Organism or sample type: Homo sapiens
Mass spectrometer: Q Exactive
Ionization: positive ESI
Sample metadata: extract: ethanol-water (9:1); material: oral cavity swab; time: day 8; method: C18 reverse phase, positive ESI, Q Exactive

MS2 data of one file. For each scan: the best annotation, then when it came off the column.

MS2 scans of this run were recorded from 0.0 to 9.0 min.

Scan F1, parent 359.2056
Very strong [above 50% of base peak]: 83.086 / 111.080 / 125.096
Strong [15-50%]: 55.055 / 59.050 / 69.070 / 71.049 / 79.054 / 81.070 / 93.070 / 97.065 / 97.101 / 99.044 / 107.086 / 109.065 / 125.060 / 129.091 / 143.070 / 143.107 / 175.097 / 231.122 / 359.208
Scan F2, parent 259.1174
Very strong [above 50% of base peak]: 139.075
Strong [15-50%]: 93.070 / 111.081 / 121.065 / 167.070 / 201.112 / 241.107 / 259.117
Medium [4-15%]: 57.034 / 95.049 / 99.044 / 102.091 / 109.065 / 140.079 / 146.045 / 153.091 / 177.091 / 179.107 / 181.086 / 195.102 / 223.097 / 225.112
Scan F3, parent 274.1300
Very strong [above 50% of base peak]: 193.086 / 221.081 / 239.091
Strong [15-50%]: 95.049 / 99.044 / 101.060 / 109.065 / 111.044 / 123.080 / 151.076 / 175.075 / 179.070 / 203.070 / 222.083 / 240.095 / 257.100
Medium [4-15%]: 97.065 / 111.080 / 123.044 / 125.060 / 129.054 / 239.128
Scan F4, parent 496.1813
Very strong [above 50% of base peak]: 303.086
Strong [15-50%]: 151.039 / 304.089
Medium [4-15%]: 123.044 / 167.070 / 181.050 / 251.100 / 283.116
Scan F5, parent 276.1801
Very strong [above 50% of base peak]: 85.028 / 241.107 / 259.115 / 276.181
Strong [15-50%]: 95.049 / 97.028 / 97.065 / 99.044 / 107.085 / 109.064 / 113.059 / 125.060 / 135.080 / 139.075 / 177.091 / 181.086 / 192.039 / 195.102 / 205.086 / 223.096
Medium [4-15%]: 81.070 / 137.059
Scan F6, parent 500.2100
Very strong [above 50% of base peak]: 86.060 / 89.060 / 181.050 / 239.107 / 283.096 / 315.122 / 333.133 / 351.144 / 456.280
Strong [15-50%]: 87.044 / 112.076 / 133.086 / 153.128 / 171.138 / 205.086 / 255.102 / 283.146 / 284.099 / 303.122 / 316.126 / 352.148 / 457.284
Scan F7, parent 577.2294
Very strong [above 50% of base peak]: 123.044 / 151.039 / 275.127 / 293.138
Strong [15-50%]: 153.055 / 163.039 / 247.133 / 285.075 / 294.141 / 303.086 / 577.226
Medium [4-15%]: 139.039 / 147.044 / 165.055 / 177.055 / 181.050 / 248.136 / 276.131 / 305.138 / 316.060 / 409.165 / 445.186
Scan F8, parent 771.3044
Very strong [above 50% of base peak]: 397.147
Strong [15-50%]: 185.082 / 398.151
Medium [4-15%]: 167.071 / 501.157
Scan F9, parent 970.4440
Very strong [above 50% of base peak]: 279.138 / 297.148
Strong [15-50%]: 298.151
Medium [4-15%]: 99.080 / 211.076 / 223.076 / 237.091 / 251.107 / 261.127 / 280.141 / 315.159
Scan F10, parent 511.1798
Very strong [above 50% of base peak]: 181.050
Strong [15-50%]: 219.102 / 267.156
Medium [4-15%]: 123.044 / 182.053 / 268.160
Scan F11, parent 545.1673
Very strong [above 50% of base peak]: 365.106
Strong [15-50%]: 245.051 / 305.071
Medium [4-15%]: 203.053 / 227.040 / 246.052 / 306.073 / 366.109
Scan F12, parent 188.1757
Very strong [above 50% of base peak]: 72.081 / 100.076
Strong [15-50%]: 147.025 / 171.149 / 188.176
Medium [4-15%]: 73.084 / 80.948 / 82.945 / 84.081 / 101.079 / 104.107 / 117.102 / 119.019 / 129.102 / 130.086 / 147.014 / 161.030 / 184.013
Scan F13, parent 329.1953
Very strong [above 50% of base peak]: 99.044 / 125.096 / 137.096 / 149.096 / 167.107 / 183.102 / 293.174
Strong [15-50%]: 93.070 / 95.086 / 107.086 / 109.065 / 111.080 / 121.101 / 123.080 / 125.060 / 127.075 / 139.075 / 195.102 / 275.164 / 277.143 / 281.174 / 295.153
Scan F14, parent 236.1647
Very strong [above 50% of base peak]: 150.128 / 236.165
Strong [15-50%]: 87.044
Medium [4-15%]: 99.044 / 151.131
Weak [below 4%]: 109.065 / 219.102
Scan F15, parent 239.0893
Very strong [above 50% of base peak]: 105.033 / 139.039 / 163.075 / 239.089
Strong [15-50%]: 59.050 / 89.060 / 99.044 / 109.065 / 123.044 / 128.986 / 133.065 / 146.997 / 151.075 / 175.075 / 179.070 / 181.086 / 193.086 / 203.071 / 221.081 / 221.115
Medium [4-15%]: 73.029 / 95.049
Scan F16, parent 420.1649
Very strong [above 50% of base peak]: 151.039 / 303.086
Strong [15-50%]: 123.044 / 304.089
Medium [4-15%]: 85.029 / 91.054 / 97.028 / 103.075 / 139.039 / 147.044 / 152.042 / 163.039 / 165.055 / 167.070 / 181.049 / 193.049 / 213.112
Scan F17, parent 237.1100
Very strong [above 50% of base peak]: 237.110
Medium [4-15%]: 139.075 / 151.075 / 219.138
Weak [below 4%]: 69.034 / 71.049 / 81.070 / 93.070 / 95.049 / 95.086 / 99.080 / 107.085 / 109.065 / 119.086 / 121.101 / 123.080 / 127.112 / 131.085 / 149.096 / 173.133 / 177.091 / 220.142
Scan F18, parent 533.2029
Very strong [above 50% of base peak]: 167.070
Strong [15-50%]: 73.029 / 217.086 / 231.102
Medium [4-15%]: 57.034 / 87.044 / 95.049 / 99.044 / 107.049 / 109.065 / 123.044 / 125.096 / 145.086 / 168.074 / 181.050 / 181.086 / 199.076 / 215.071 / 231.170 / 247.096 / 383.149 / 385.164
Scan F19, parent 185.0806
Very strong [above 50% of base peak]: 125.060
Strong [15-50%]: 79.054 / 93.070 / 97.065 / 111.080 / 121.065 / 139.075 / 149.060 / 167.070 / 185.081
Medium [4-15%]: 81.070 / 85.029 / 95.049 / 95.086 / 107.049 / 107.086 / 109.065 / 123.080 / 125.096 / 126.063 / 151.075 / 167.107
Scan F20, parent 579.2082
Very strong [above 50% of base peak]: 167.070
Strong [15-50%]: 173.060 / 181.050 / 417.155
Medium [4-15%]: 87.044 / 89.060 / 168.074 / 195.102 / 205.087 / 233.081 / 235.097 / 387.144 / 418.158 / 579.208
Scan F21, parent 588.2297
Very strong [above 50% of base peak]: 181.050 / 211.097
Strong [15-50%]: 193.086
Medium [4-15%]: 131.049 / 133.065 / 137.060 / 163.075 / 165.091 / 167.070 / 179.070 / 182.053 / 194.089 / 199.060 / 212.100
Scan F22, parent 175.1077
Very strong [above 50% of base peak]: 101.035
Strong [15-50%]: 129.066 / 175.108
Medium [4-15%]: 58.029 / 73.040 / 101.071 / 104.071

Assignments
F1 (359.2056): Ion C18H31O7+, likely [M+H]+ of C18H30O7; structure open. tR 156 s.
Peaks:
  359.208 = C18H31O7+ precursor
  231.122 = C11H19O5+ (loss of C7H12O2)
  175.097 = C8H15O4+ (loss of C10H16O3)
  143.107 = C8H15O2+
  143.070 = C7H11O3+
  129.091 = C7H13O2+
  125.060 = C7H9O2+
  111.080 = C7H11O+
  109.065 = C7H9O+
  107.086 = C8H11+
  99.044 = C5H7O2+
  97.101 = C7H13+
  97.065 = C6H9O+
  93.070 = C7H9+
  83.086 = C6H11+
  81.070 = C6H9+
  79.054 = C6H7+
  71.049 = C4H7O+
  69.070 = C5H9+
  59.050 = C3H7O+
  55.055 = C4H7+
F2 (259.1174): Best ion formula, uncertain: C12H19O6+. tR 94 s.
Peaks:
  259.117 = C12H19O6+ precursor
  241.107 = C12H17O5+ (loss of H2O)
  223.097 = C12H15O4+ (loss of 2 H2O)
  201.112 = C10H17O4+ (loss of C2H2O2)
  195.102 = C11H15O3+ (loss of CH2O2 + H2O)
  181.086 = C10H13O3+ (loss of C2H6O3)
  179.107 = C11H15O2+ (loss of CH4O4)
  177.091 = C11H13O2+ (loss of CH6O4)
  167.070 = C9H11O3+ (loss of C3H8O3)
  153.091 = C9H13O2+ (loss of C3H6O4)
  139.075 = C8H11O2+ (loss of C4H8O4)
  121.065 = C8H9O+ (loss of C4H10O5)
  111.081 = C7H11O+ (loss of C5H8O5)
  109.065 = C7H9O+ (loss of C5H10O5)
  99.044 = C5H7O2+ (loss of C7H12O4)
  95.049 = C6H7O+ (loss of C6H12O5)
  93.070 = C7H9+ (loss of C5H10O6)
  57.034 = C3H5O+
F3 (274.1300): Ion C12H20NO6+, likely [M+NH4]+ of C12H16O6; structure open. tR 65 s.
Peaks:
  257.100 = C12H17O6+ (loss of NH3)
  239.091 = C12H15O5+ (loss of H2O + NH3)
  221.081 = C12H13O4+ (loss of 2 H2O + NH3)
  203.070 = C12H11O3+ (loss of H9NO3)
  193.086 = C11H13O3+ (loss of CH7NO3)
  179.070 = C10H11O3+ (loss of C2H9NO3)
  175.075 = C11H11O2+ (loss of CH9NO4)
  151.076 = C9H11O2+ (loss of C3H9NO4)
  129.054 = C6H9O3+ (loss of C6H11NO3)
  125.060 = C7H9O2+ (loss of C5H11NO4)
  123.044 = C7H7O2+ (loss of C5H13NO4)
  111.080 = C7H11O+ (loss of C5H9NO5)
  111.044 = C6H7O2+ (loss of C6H13NO4)
  109.065 = C7H9O+ (loss of C5H11NO5)
  101.060 = C5H9O2+ (loss of C7H11NO4)
  99.044 = C5H7O2+ (loss of C7H13NO4)
  97.065 = C6H9O+ (loss of C6H11NO5)
  95.049 = C6H7O+ (loss of C6H13NO5)
F4 (496.1813): Ion formula C23H30NO11+; adduct and structure open. tR 45 s.
Peaks:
  303.086 = C16H15O6+ (loss of C7H15NO5)
  181.050 = C9H9O4+
  167.070 = C9H11O3+
  151.039 = C8H7O3+
  123.044 = C7H7O2+
F5 (276.1801): acylcarnitine; CAR 6:0;O; C13H25NO5; [M+H]+. tR 47 s.
Peaks:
  276.181 = C13H26NO5+ precursor
  195.102 = C11H15O3+ (loss of C2H11NO2)
  181.086 = C10H13O3+ (loss of C3H13NO2)
  177.091 = C11H13O2+ (loss of C2H13NO3)
  139.075 = C8H11O2+ (loss of C5H15NO3)
  137.059 = C8H9O2+ (loss of C5H17NO3)
  125.060 = C7H9O2+ (loss of C6H17NO3)
  113.059 = C6H9O2+ (loss of C7H17NO3)
  109.064 = C7H9O+ (loss of C6H17NO4)
  107.085 = C8H11+ (loss of C5H15NO5)
  99.044 = C5H7O2+ (loss of C8H19NO3)
  97.065 = C6H9O+ (loss of C7H17NO4)
  97.028 = C5H5O2+ (loss of C8H21NO3)
  95.049 = C6H7O+ (loss of C7H19NO4)
  85.028 = C4H5O2+ (loss of C9H21NO3)
  81.070 = C6H9+ (loss of C7H17NO5)
F6 (500.2100): Ion formula C23H34NO11+; adduct and structure open. tR 110 s.
Peaks:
  351.144 = C18H23O7+ (loss of C5H11NO4)
  333.133 = C18H21O6+ (loss of C5H13NO5)
  303.122 = C17H19O5+ (loss of C6H15NO6)
  255.102 = C16H15O3+
  239.107 = C16H15O2+
  205.086 = C12H13O3+
  181.050 = C9H9O4+
  171.138 = C10H19O2+
  153.128 = C10H17O+
  89.060 = C4H9O2+
  87.044 = C4H7O2+
F7 (577.2294): Ion formula C29H37O12+; adduct and structure open. tR 130 s.
Peaks:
  577.226 = C29H37O12+ precursor
  445.186 = C24H29O8+ (loss of C5H8O4)
  409.165 = C24H25O6+ (loss of C5H12O6)
  305.138 = C17H21O5+
  303.086 = C16H15O6+
  293.138 = C16H21O5+
  285.075 = C16H13O5+
  275.127 = C16H19O4+
  247.133 = C15H19O3+
  181.050 = C9H9O4+
  177.055 = C10H9O3+
  165.055 = C9H9O3+
  163.039 = C9H7O3+
  153.055 = C8H9O3+
  151.039 = C8H7O3+
  147.044 = C9H7O2+
  139.039 = C7H7O3+
  123.044 = C7H7O2+
F8 (771.3044): Ion formula C34H52NaO18+; adduct and structure open. tR 97 s.
Peaks:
  501.157 = C20H30NaO13+
  185.082 = C9H13O4+
  167.071 = C9H11O3+
F9 (970.4440): Ion C50H68NO18+, likely [2M+NH4]+ of C25H32O9; structure open. This ion alone may not settle the call. tR 141 s.
Peaks:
  315.159 = C19H23O4+
  297.148 = C19H21O3+
  279.138 = C19H19O2+
  261.127 = C19H17O+
  251.107 = C17H15O2+
  237.091 = C16H13O2+
  223.076 = C15H11O2+
  211.076 = C14H11O2+
  99.080 = C6H11O+
F10 (511.1798): Ion formula C24H31O12+; adduct and structure open. Class: Tannins. tR 128 s.
Peaks:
  219.102 = C13H15O3+
  181.050 = C9H9O4+
  123.044 = C7H7O2+
F11 (545.1673): Ion formula C18H34NaO17+; adduct and structure open. This ion alone may not settle the call. tR 18 s.
Peaks:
  365.106 = C12H22NaO11+ (loss of C6H12O6)
  305.071 = C8H17O12+
  245.051 = C6H13O10+
  227.040 = C6H11O9+
  203.053 = C6H12NaO6+
F12 (188.1757): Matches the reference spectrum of N1-Acetylspermidine. Formula C9H21N3O, ion [M+H]+, structure NCCCCNCCCNC(C)=O. Belongs to Carboximidic acids and derivatives. tR 16 s.
Peaks:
  188.176 = C9H22N3O+ precursor
  171.149 = C9H19N2O+ (loss of NH3)
  129.102 = C6H13N2O+ (*CNCCCNC(C)=O)
  117.102 = C5H13N2O+ (*NCCCNC(C)=O)
  100.076 = C5H10NO+ (*CCCNC(C)=O)
  84.081 = C5H10N+ (loss of C4H12N2O)
  72.081 = C4H10N+ (*CCCCN)
F13 (329.1953): Ion formula C17H29O6+; adduct and structure open. tR 140 s.
Peaks:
  295.153 = C16H23O5+ (loss of CH6O)
  293.174 = C17H25O4+ (loss of 2 H2O)
  281.174 = C16H25O4+ (loss of CH4O2)
  277.143 = C16H21O4+ (loss of CH8O2)
  275.164 = C17H23O3+ (loss of 3 H2O)
  195.102 = C11H15O3+ (loss of C6H14O3)
  183.102 = C10H15O3+ (loss of C7H14O3)
  167.107 = C10H15O2+ (loss of C7H14O4)
  139.075 = C8H11O2+ (loss of C9H18O4)
  137.096 = C9H13O+ (loss of C8H16O5)
  127.075 = C7H11O2+
  125.060 = C7H9O2+
  111.080 = C7H11O+
  109.065 = C7H9O+
  107.086 = C8H11+
  99.044 = C5H7O2+
  95.086 = C7H11+
  93.070 = C7H9+
F14 (236.1647): Ion formula C14H22NO2+; adduct and structure open. tR 115 s.
Peaks:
  236.165 = C14H22NO2+ precursor
  150.128 = C10H16N+ (loss of C4H6O2)
  109.065 = C7H9O+ (loss of C7H13NO)
  99.044 = C5H7O2+ (loss of C9H15N)
  87.044 = C4H7O2+ (loss of C10H15N)
F15 (239.0893): Ion formula C10H16NaO5+; adduct and structure open. This ion alone may not settle the call. tR 74 s.
Peaks:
  239.089 = C10H16NaO5+ precursor
  181.086 = C10H13O3+ (loss of H3NaO2)
  179.070 = C10H11O3+ (loss of H5NaO2)
  163.075 = C10H11O2+ (loss of H5NaO3)
  151.075 = C9H11O2+ (loss of CH5NaO3)
  139.039 = C7H7O3+ (loss of C3H9NaO2)
  133.065 = C9H9O+ (loss of CH7NaO4)
  123.044 = C7H7O2+ (loss of C3H9NaO3)
  109.065 = C7H9O+ (loss of C3H7NaO4)
  105.033 = C7H5O+ (loss of C3H11NaO4)
  99.044 = C5H7O2+ (loss of C5H9NaO3)
  95.049 = C6H7O+ (loss of C4H9NaO4)
  89.060 = C4H9O2+ (loss of C6H7NaO3)
  73.029 = C3H5O2+ (loss of C7H11NaO3)
  59.050 = C3H7O+ (loss of C7H9NaO4)
F16 (420.1649): Ion formula C21H26NO8+; adduct and structure open. Class: Flavonoids. tR 96 s.
Peaks:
  303.086 = C16H15O6+ (loss of C5H11NO2)
  213.112 = C11H17O4+
  193.049 = C10H9O4+
  181.049 = C9H9O4+
  167.070 = C9H11O3+
  165.055 = C9H9O3+
  163.039 = C9H7O3+
  151.039 = C8H7O3+
  147.044 = C9H7O2+
  139.039 = C7H7O3+
  123.044 = C7H7O2+
  103.075 = C5H11O2+
  97.028 = C5H5O2+
  91.054 = C7H7+
  85.029 = C4H5O2+
F17 (237.1100): Ion formula C11H18NaO4+; adduct and structure open. This ion alone may not settle the call. tR 154 s.
Peaks:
  237.110 = C11H18NaO4+ precursor
  177.091 = C11H13O2+ (loss of H5NaO2)
  151.075 = C9H11O2+ (loss of C2H7NaO2)
  139.075 = C8H11O2+ (loss of C3H7NaO2)
  131.085 = C10H11+ (loss of CH7NaO4)
  127.112 = C8H15O+ (loss of C3H3NaO3)
  119.086 = C9H11+ (loss of C2H7NaO4)
  109.065 = C7H9O+ (loss of C4H9NaO3)
  107.085 = C8H11+ (loss of C3H7NaO4)
  99.080 = C6H11O+ (loss of C5H7NaO3)
  95.086 = C7H11+ (loss of C4H7NaO4)
  95.049 = C6H7O+ (loss of C5H11NaO3)
  93.070 = C7H9+ (loss of C4H9NaO4)
  81.070 = C6H9+ (loss of C5H9NaO4)
  71.049 = C4H7O+ (loss of C7H11NaO3)
  69.034 = C4H5O+ (loss of C7H13NaO3)
F18 (533.2029): Ion formula C27H33O11+; adduct and structure open. tR 140 s.
Peaks:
  385.164 = C22H25O6+ (loss of C5H8O5)
  383.149 = C22H23O6+ (loss of C5H10O5)
  247.096 = C14H15O4+
  231.102 = C14H15O3+
  217.086 = C13H13O3+
  215.071 = C13H11O3+
  199.076 = C13H11O2+
  181.086 = C10H13O3+
  181.050 = C9H9O4+
  167.070 = C9H11O3+
  145.086 = C7H13O3+
  123.044 = C7H7O2+
  109.065 = C7H9O+
  107.049 = C7H7O+
  99.044 = C5H7O2+
  95.049 = C6H7O+
  87.044 = C4H7O2+
  73.029 = C3H5O2+
  57.034 = C3H5O+
F19 (185.0806): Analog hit: Hydroxyphenyllactic acid | O=C(O)C(O)Cc1ccc(O)cc1 | [M+H]+ | delta +2.0157 | +H2. Likely C9H12O4, observed as [M+H]+. The link is tentative. tR 59 s.
Peaks:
  185.081 = C9H13O4+ precursor
  167.070 = C9H11O3+ (loss of H2O)
  149.060 = C9H9O2+ (loss of 2 H2O)
  139.075 = C8H11O2+ (loss of CH2O2)
  125.060 = C7H9O2+ (loss of C2H4O2)
  121.065 = C8H9O+ (loss of CH2O2 + H2O)
  111.080 = C7H11O+ (loss of C2H2O3)
  109.065 = C7H9O+ (loss of C2H4O3)
  107.049 = C7H7O+ (loss of C2H6O3)
  97.065 = C6H9O+ (loss of C3H4O3)
  95.086 = C7H11+ (loss of C2H2O4)
  95.049 = C6H7O+ (loss of C3H6O3)
  93.070 = C7H9+ (loss of C2H4O4)
  85.029 = C4H5O2+ (loss of C5H8O2)
  81.070 = C6H9+ (loss of C3H4O4)
  79.054 = C6H7+ (loss of C3H6O4)
F20 (579.2082): Ion formula C28H35O13+; adduct and structure open. Class: Lignan glycosides. tR 118 s.
Possible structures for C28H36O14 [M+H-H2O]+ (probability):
  COc1cc(C2OCC3(OC4OC(CO)C(O)C(O)C4O)C(c4cc(OC)c(O)c(OC)c4)OCC23)cc(OC)c1O: 15%
  something else: 85%
Peaks:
  579.208 = C28H35O13+ precursor
  417.155 = C22H25O8+ (loss of C6H10O5)
  387.144 = C21H23O7+ (loss of C7H12O6)
  235.097 = C13H15O4+
  233.081 = C13H13O4+
  205.087 = C12H13O3+
  195.102 = C11H15O3+
  181.050 = C9H9O4+
  173.060 = C11H9O2+
  167.070 = C9H11O3+
  89.060 = C4H9O2+
  87.044 = C4H7O2+
F21 (588.2297): Ion C26H38NO14+, likely [M+NH4]+ of C26H34O14; structure open. tR 116 s.
Peaks:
  211.097 = C11H15O4+
  199.060 = C9H11O5+
  193.086 = C11H13O3+
  181.050 = C9H9O4+
  179.070 = C10H11O3+
  167.070 = C9H11O3+
  165.091 = C10H13O2+
  163.075 = C10H11O2+
  137.060 = C8H9O2+
  133.065 = C9H9O+
  131.049 = C9H7O+
F22 (175.1077): Ion C7H15N2O3+, likely [M+H]+ of C7H14N2O3; structure open. tR 80 s.
Possible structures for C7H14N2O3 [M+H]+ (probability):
  4,5-diethoxyimidazolidin-2-one, CCOC1NC(=O)NC1OCC: 34%
  something else: 66%
Peaks:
  175.108 = C7H15N2O3+ precursor
  129.066 = C5H9N2O2+ (loss of C2H6O)
  104.071 = C4H10NO2+ (loss of C3H5NO)
  101.071 = C4H9N2O+ (loss of C3H6O2)
  101.035 = C3H5N2O2+ (loss of C4H10O)
  73.040 = C2H5N2O+ (loss of C5H10O2)
  58.029 = C2H4NO+ (loss of C5H11NO2)
